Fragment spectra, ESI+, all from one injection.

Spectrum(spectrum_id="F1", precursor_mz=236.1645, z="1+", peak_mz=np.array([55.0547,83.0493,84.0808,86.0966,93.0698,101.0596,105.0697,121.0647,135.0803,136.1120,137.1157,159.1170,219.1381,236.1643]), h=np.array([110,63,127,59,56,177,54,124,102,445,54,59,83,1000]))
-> Ion C14H22NO2+, likely [M+H]+ of C14H21NO2; structure open. (p = 0.82). Retention 2.0 min.
Fragment ions: 236.1643 C14H22NO2+ precursor; 219.1381 C14H19O2+ loss of NH3; 159.1170 C12H15+ loss of C2H7NO2; 136.1120 C9H14N+ loss of C5H8O2; 135.0803 C9H11O+ loss of C5H11NO; 121.0647 C8H9O+ loss of C6H13NO; 105.0697 C8H9+ loss of C6H13NO2; 101.0596 C5H9O2+ loss of C9H13N; 93.0698 C7H9+ loss of C7H13NO2; 86.0966 C5H12N+ loss of C9H10O2; 84.0808 C5H10N+ loss of C9H12O2; 83.0493 C5H7O+ loss of C9H15NO; 55.0547 C4H7+ loss of C10H15NO2

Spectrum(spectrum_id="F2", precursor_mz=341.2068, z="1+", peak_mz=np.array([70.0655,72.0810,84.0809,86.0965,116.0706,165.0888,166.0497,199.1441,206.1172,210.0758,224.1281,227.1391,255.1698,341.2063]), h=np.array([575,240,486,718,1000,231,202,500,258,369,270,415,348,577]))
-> Ion formula probably C17H29N2O5+. (p = 0.58). Retention 2.1 min.
Fragment ions: 341.2063 C17H29N2O5+ precursor; 255.1698 C13H23N2O3+ loss of C4H6O2; 227.1391 C11H19N2O3+ loss of C6H10O2; 224.1281 C12H18NO3+ loss of C5H11NO2; 210.0758 C10H12NO4+ loss of C7H17NO; 206.1172 C12H16NO2+ loss of C5H13NO3; 199.1441 C10H19N2O2+ loss of C7H10O3; 166.0497 C8H8NO3+ loss of C9H21NO2; 116.0706 C5H10NO2+; 86.0965 C5H12N+; 84.0809 C5H10N+; 72.0810 C4H10N+; 70.0655 C4H8N+

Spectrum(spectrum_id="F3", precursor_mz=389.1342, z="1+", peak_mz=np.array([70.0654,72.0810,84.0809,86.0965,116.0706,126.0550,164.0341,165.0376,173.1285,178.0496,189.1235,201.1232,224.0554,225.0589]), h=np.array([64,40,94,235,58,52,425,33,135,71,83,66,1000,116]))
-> Ion C19H21N2O7+, likely [M+H]+ of C19H20N2O7; structure open. (p = 0.92). Retention 2.1 min.
Fragment ions: 224.0554 C10H10NO5+ loss of C9H11NO2; 178.0496 C9H8NO3+; 164.0341 C8H6NO3+; 126.0550 C6H8NO2+; 116.0706 C5H10NO2+; 86.0965 C5H12N+; 84.0809 C5H10N+; 72.0810 C4H10N+; 70.0654 C4H8N+

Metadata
Organism or sample type: Mus musculus
Acquired on: Q Exactive
Study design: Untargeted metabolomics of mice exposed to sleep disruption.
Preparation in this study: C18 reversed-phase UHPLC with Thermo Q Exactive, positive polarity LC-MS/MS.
Strain: C57BL/6N
Method: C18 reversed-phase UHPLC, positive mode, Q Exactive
Treatment: sleep disruption (group not specified)
Dataset: ONR MouseStudy
Repository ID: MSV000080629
